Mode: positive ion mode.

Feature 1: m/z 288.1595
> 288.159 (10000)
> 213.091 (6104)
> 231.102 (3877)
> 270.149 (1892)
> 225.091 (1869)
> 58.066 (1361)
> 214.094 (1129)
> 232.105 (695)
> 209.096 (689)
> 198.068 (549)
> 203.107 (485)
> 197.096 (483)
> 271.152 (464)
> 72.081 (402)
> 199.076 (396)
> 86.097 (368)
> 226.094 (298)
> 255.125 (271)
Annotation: Neutral formula C17H21NO3 ([M+H]+); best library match galanthamine, SMILES COc1ccc2c3c1OC1CC(O)C=CC31CCN(C)C2. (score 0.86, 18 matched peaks). RT 43 s.
Peaks:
288.159 C17H22NO3+ precursor
270.149 C17H20NO2+ (loss of H2O)
231.102 C14H15O3+ (loss of C3H7N)
225.091 C15H13O2+ (loss of C2H9NO)
213.091 C14H13O2+ (loss of C3H9NO)
209.096 C15H13O+ (loss of C2H9NO2)
203.107 C13H15O2+ (loss of C4H7NO)
199.076 C13H11O2+ (loss of C4H11NO)
197.096 C14H13O+ (loss of C3H9NO2)
58.066 C3H8N+

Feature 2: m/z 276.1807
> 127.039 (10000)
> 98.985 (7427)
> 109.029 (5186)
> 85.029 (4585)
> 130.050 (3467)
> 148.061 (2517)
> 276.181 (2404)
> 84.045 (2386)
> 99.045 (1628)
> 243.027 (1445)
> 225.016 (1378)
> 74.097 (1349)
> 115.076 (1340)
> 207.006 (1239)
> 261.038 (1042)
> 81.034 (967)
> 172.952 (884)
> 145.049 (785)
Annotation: [M+H]+ of CAR 6:0;O, C13H25NO5 (rule-based lipid annotation). The places of the oxygens and of any double bond are not determined. RT 55 s.
Peaks:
276.181 C13H26NO5+ precursor
148.061 C5H10NO4+
145.049 C6H9O4+
130.050 C5H8NO3+
127.039 C6H7O3+
115.076 C6H11O2+
109.029 C6H5O2+
99.045 C5H7O2+
85.029 C4H5O2+
84.045 C4H6NO+
81.034 C5H5O+
74.097 C4H12N+

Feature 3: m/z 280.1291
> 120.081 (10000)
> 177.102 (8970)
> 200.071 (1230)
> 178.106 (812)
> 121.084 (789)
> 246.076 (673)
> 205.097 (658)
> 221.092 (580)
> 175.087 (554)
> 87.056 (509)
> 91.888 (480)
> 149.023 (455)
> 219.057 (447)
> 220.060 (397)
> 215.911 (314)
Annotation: Likely formula C13H17N3O4 ([M+H]+, ion C13H18N3O4+). Likely class: Carboxylic acids and derivatives. RT 57 s.
Peaks:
221.092 C11H13N2O3+ (loss of C2H5NO)
205.097 C11H13N2O2+ (loss of C2H5NO2)
200.071 C12H10NO2+ (loss of CH8N2O2)
177.102 C10H13N2O+
175.087 C10H11N2O+
149.023 C8H5O3+
120.081 C8H10N+
87.056 C3H7N2O+
Ranked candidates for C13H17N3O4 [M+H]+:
0.12 asparaginyl-phenylalanine, NC(=O)CC(N)C(=O)NC(Cc1ccccc1)C(=O)O
0.05 Gly-Phe-Gly, NCC(=O)NC(Cc1ccccc1)C(=O)NCC(=O)O
0.83 other

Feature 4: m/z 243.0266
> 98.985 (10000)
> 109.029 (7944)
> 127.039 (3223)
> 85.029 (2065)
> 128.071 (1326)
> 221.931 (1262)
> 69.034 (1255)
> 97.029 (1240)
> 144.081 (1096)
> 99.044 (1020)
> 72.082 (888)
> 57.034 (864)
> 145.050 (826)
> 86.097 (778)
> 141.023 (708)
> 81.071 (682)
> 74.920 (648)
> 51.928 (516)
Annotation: Ion formula C6H12O8P+; adduct and structure open. RT 76 s.
Peaks:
145.050 C6H9O4+ (loss of H3PO4)
127.039 C6H7O3+
109.029 C6H5O2+
99.044 C5H7O2+
98.985 H4O4P+
97.029 C5H5O2+
85.029 C4H5O2+
69.034 C4H5O+
57.034 C3H5O+

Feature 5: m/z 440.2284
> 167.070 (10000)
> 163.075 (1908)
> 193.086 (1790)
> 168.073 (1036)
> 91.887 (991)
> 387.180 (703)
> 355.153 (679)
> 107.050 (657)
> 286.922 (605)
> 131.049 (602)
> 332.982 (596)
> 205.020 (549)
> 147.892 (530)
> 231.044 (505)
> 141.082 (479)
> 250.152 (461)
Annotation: Likely formula C22H30O8 ([M+NH4]+, ion C22H34NO8+). RT 181 s.
Peaks:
387.180 C22H27O6+ (loss of 2 H2O + NH3)
193.086 C11H13O3+
167.070 C9H11O3+
163.075 C10H11O2+
131.049 C9H7O+
107.050 C7H7O+
Ranked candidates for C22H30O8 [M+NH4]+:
0.34 5,5'-Dimethoxysecoisolariciresinol, COc1cc(CC(CO)C(CO)Cc2cc(OC)c(O)c(OC)c2)cc(OC)c1O
0.05 COc1cc(CC(O)C(O)CC(O)CCc2cc(OC)c(O)c(OC)c2)ccc1O
0.61 other

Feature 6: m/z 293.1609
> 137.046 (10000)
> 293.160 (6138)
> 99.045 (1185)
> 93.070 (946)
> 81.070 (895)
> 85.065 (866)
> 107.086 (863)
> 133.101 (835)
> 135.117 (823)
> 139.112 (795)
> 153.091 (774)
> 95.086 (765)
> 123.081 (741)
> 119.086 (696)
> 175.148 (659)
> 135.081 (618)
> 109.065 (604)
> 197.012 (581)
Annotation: Formula C14H20N4O3 ([M+H]+), rings plus double bonds: 7. No structure assigned. RT 190 s.
Peaks:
293.160 C14H21N4O3+ precursor
153.091 C9H13O2+
139.112 C9H15O+
137.046 C5H5N4O+
135.117 C10H15+
135.081 C9H11O+
133.101 C10H13+
123.081 C8H11O+
119.086 C9H11+
109.065 C7H9O+
107.086 C8H11+
99.045 C5H7O2+
95.086 C7H11+
93.070 C7H9+
85.065 C5H9O+
81.070 C6H9+

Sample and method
Sample origin: Homo sapiens
Instrument: Q Exactive
Study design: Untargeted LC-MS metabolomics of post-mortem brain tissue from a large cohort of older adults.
Material: brain tissue
Data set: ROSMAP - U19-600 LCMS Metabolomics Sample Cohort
